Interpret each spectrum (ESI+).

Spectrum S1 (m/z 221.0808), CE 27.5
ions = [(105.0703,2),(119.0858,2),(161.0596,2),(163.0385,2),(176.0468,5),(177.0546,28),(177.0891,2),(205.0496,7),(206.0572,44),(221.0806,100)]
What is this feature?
The ion is C12H13O4+. Class: Benzopyrans. Estimated probability 1.00.

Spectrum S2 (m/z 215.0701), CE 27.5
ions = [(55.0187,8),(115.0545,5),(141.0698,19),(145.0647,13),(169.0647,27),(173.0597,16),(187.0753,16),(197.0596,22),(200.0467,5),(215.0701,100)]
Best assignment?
Fragments: 197.0596 C13H9O2+, 169.0647 C12H9O+. The ion is C13H11O3+. Estimated probability 1.00.

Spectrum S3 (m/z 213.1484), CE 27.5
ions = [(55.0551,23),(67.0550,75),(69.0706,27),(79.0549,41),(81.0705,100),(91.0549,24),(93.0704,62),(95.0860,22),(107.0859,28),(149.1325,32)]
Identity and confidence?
Main product ions: 93.0704 C7H9+, 81.0705 C6H9+, 67.0550 C5H7+. The ion is C12H21O3+. Estimated probability 1.00.
Candidates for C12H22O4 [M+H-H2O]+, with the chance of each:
  Dodecanedioic acid, O=C(O)CCCCCCCCCCC(=O)O: 0.13
  something else: 0.87

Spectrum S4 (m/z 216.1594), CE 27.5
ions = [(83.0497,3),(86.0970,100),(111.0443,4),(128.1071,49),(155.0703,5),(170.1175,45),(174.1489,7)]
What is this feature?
Fragment formulas: 174.1489 C9H20NO2+, 170.1175 C9H16NO2+, 128.1071 C7H14NO+, 86.0970 C5H12N+. Best structure, with high confidence: Ethyl 3-(N-butylacetamido)propionate, CCCCN(CCC(=O)OCC)C(C)=O (C11H21NO3, [M+H]+). Class: Carboxylic acids and derivatives. Estimated probability 0.95.
Candidates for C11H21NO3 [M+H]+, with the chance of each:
  Ethyl 3-(N-butylacetamido)propionate, CCCCN(CCC(=O)OCC)C(C)=O: 0.95
  something else: 0.05

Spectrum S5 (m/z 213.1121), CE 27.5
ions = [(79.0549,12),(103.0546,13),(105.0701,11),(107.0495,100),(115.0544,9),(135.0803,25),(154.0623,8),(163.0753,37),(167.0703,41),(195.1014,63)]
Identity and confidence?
Fragments: 195.1014 C11H15O3+, 167.0703 C9H11O3+, 107.0495 C7H7O+. The ion is C11H17O4+. Class: Phenols. Estimated probability 1.00.

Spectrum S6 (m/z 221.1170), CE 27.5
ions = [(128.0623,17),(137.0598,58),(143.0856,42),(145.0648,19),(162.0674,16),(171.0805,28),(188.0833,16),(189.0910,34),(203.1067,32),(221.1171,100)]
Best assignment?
Main product ions: 203.1067 C13H15O2+, 189.0910 C12H13O2+, 143.0856 C11H11+, 137.0598 C8H9O2+. The ion is C13H17O3+. Estimated probability 0.99.

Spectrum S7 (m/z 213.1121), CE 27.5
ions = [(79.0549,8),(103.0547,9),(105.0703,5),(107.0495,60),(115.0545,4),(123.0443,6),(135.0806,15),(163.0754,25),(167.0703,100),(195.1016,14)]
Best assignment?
Assigned ions: 167.0703 C9H11O3+, 163.0754 C10H11O2+, 135.0806 C9H11O+, 107.0495 C7H7O+. The ion is C11H17O4+. Class: Phenols. Estimated probability 1.00.

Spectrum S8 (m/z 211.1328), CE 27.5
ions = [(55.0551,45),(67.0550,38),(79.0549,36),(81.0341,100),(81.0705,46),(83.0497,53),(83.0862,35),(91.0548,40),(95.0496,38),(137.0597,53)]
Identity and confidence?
Main product ions: 137.0597 C8H9O2+, 83.0497 C5H7O+, 81.0705 C6H9+, 81.0341 C5H5O+. Ion C12H19O3+, likely [M+H]+ of C12H18O3; structure open. Estimated probability 0.95.
Candidates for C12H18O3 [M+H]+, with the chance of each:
  2-furan-octanoic acid, O=C(O)CCCCCCCc1ccco1: 0.22
  something else: 0.78

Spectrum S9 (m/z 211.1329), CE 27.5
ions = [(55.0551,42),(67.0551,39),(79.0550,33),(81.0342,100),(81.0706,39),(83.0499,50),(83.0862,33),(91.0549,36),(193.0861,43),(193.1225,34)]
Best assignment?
The ion is C12H19O3+. Estimated probability 1.00.
Candidates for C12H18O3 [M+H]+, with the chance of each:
  2-furan-octanoic acid, O=C(O)CCCCCCCc1ccco1: 0.47
  something else: 0.53

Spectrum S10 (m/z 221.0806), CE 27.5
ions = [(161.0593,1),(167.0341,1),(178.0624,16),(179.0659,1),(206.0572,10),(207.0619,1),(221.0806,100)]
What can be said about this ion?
The ion is C12H13O4+. Estimated probability 0.99.

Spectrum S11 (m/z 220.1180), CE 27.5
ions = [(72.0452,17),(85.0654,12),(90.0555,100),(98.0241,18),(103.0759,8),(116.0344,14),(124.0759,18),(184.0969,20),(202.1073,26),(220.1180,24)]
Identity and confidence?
Neutral losses: H2O (water) to 202.1073, H4O2 (two waters) to 184.0969. pantothenic acid, C9H17NO5, [M+H]+, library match (level 2). SMILES CC(C)(CO)C(O)C(=O)NCCC(=O)O. Class: Organic oxygen compounds > Organooxygen compounds.

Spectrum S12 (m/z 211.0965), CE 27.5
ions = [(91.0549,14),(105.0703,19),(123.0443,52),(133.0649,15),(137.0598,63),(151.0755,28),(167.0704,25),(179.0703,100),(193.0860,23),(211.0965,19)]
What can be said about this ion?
Assigned ions: 179.0703 C10H11O3+, 151.0755 C9H11O2+, 137.0598 C8H9O2+, 123.0443 C7H7O2+. Level 3: related to the [M+H]+ ion of 2-(2-acetyl-3-hydroxy-5-methoxyphenyl)acetic acid, COc1cc(O)c(C(C)=O)c(CC(=O)O)c1, with +H2 -O (-13.9793 Da). That gives C11H14O4 ([M+H]+). Treat the relationship as a lead only.

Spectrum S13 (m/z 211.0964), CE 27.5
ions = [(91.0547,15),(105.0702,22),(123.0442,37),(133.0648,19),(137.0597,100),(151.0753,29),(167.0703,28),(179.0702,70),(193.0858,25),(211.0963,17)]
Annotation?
Peaks explained: 179.0702 C10H11O3+, 137.0597 C8H9O2+, 123.0442 C7H7O2+. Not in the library, but it fragments like 2-(2-acetyl-3-hydroxy-5-methoxyphenyl)acetic acid (COc1cc(O)c(C(C)=O)c(CC(=O)O)c1) offset by -13.9793 = +H2 -O. Formula C11H14O4, [M+H]+. The scaffold is a hypothesis.

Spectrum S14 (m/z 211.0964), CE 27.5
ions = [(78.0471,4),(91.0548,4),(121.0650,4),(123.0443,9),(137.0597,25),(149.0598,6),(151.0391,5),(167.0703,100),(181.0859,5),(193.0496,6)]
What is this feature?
Assigned ions: 167.0703 C9H11O3+, 149.0598 C9H9O2+, 137.0597 C8H9O2+. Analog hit: 1-(2-hydroxy-4,6-dimethoxyphenyl)-2-methoxyethan-1-one | COCC(=O)c1c(O)cc(OC)cc1OC | [M+H]+ | delta -15.9949 | -O. So [M+H]+ of C11H14O4. The link is tentative.

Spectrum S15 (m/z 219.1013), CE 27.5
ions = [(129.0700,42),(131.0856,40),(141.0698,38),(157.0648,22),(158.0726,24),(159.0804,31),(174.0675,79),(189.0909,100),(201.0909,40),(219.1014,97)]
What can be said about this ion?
Peaks explained: 201.0909 C13H13O2+, 189.0909 C12H13O2+, 159.0804 C11H11O+, 141.0698 C11H9+, 131.0856 C10H11+, 129.0700 C10H9+. The ion is C13H15O3+. Estimated probability 1.00.

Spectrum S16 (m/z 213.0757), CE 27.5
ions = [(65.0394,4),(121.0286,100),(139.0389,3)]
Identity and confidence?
Main product ions: 121.0286 C7H5O2+, 65.0394 C5H5+. Ion C10H13O5+, likely [M+H]+ of C10H12O5; structure open. Class: Benzene and substituted derivatives. Estimated probability 0.98.

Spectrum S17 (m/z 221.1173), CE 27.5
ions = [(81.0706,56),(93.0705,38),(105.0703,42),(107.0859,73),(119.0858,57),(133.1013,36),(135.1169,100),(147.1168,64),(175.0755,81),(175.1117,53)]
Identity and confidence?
Peaks explained: 175.0755 C11H11O2+, 147.1168 C11H15+, 135.1169 C10H15+, 119.0858 C9H11+, 107.0859 C8H11+, 81.0706 C6H9+. The ion is C13H17O3+. Estimated probability 1.00.

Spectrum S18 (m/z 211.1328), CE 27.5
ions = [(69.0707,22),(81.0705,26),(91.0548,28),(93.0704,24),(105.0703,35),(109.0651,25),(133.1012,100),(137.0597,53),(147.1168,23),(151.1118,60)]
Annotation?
Assigned ions: 151.1118 C10H15O+, 137.0597 C8H9O2+, 133.1012 C10H13+. C12H18O3, seen as [M+H]+. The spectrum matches Jasmonic acid, CCC=CCC1C(=O)CCC1CC(=O)O (MSI level 2). Compound class: Lipids and lipid-like molecules > Fatty Acyls.

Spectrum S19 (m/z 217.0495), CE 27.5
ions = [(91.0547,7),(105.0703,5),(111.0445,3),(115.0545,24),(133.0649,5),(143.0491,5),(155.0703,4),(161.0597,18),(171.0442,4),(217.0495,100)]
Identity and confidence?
Fragment formulas: 171.0442 C11H7O2+, 161.0597 C10H9O2+, 143.0491 C10H7O+, 133.0649 C9H9O+, 115.0545 C9H7+. Ion C12H9O4+, likely [M+H]+ of C12H8O4; structure open. Estimated probability 0.94.

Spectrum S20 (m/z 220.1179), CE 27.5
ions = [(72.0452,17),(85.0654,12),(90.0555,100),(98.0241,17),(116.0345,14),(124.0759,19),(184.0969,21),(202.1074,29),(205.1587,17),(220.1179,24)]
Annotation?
Main product ions: 202.1074 C9H16NO4+, 184.0969 C9H14NO3+, 124.0759 C7H10NO+, 90.0555 C3H8NO2+. [M+H]+ of pantothenic acid (C9H17NO5); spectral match. CC(C)(CO)C(O)C(=O)NCCC(=O)O. Class: Organic oxygen compounds > Organooxygen compounds.

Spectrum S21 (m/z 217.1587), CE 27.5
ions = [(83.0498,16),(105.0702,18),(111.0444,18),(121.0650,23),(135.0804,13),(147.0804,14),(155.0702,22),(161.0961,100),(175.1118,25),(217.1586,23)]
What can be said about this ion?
Main product ions: 175.1118 C12H15O+, 161.0961 C11H13O+, 121.0650 C8H9O+. The ion is C15H21O+. Estimated probability 1.00.

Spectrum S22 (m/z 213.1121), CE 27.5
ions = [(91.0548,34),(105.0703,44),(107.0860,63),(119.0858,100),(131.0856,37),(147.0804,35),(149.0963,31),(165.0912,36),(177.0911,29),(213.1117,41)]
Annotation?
Fragment formulas: 165.0912 C10H13O2+, 147.0804 C10H11O+, 131.0856 C10H11+, 119.0858 C9H11+, 107.0860 C8H11+, 105.0703 C8H9+. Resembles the [M+H]+ spectrum of 12-hydroxyjasmonic acid (O=C(O)CC1CCC(=O)C1CC=CCCO, m/z 227.1278); the precursor differs by -CH2. Ion C11H17O4+, neutral C11H16O4. The link is tentative.

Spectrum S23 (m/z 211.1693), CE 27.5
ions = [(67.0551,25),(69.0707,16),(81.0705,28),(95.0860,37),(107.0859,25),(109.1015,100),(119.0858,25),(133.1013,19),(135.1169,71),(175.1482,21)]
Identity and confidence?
Peaks explained: 135.1169 C10H15+, 109.1015 C8H13+, 95.0860 C7H11+. The ion is C13H23O2+. Estimated probability 1.00.

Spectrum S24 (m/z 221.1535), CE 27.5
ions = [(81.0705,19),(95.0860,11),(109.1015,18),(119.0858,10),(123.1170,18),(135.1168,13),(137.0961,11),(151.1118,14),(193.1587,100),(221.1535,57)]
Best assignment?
Fragment formulas: 193.1587 C13H21O+, 151.1118 C10H15O+, 135.1168 C10H15+, 123.1170 C9H15+, 109.1015 C8H13+, 81.0705 C6H9+. The ion is C14H21O2+. Estimated probability 1.00.

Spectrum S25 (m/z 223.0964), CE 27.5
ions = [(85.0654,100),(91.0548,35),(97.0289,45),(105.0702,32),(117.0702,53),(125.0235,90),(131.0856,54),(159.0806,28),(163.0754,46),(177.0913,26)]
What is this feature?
Assigned ions: 125.0235 C6H5O3+, 85.0654 C5H9O+. The ion is C12H15O4+. Estimated probability 0.99.

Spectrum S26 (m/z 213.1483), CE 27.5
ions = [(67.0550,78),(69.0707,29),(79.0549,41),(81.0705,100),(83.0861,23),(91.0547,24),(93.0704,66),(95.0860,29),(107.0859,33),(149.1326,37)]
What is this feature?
Main product ions: 149.1326 C11H17+, 107.0859 C8H11+, 93.0704 C7H9+, 81.0705 C6H9+, 79.0549 C6H7+, 67.0550 C5H7+. The ion is C12H21O3+. Estimated probability 1.00.
Candidates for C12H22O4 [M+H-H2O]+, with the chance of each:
  Dodecanedioic acid, O=C(O)CCCCCCCCCCC(=O)O: 0.13
  something else: 0.87

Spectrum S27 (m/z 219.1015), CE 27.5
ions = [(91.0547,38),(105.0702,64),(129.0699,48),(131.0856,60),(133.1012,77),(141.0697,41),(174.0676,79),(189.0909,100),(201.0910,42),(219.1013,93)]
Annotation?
Fragment formulas: 189.0909 C12H13O2+, 133.1012 C10H13+, 131.0856 C10H11+, 105.0702 C8H9+. The ion is C13H15O3+. Estimated probability 1.00.

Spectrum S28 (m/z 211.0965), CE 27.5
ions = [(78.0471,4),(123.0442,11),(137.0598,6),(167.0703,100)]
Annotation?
Fragment formulas: 167.0703 C9H11O3+, 137.0598 C8H9O2+, 123.0442 C7H7O2+. Ion C11H15O4+, likely [M+H]+ of C11H14O4; structure open. Class: Phenols. Estimated probability 0.86.

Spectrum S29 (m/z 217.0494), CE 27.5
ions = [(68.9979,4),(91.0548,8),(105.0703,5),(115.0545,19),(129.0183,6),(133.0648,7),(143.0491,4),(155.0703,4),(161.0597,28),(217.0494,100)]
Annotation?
Fragment formulas: 161.0597 C10H9O2+, 133.0648 C9H9O+, 129.0183 C5H5O4+, 115.0545 C9H7+. Ion C12H9O4+, likely [M+H]+ of C12H8O4; structure open. Estimated probability 0.93.

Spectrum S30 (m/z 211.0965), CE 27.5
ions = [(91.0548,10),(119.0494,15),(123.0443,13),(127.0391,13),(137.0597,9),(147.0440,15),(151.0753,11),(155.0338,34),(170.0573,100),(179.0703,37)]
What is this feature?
Peaks explained: 179.0703 C10H11O3+, 155.0338 C7H7O4+. Level 3: related to the [M+H]+ ion of 4-Allyl-2,6-dimethoxyphenol, C=CCc1cc(OC)c(O)c(OC)c1, with +O (+15.9949 Da). Ion C11H15O4+, neutral C11H14O4. Suggests an extra oxygen (hydroxylated or oxidized form).

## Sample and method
Source given for the study: Callistemon rigidus
Instrument: Q Exactive
Data set: Reference metabolome of Callistemon rigidus, several tissues, redundant spectra removed
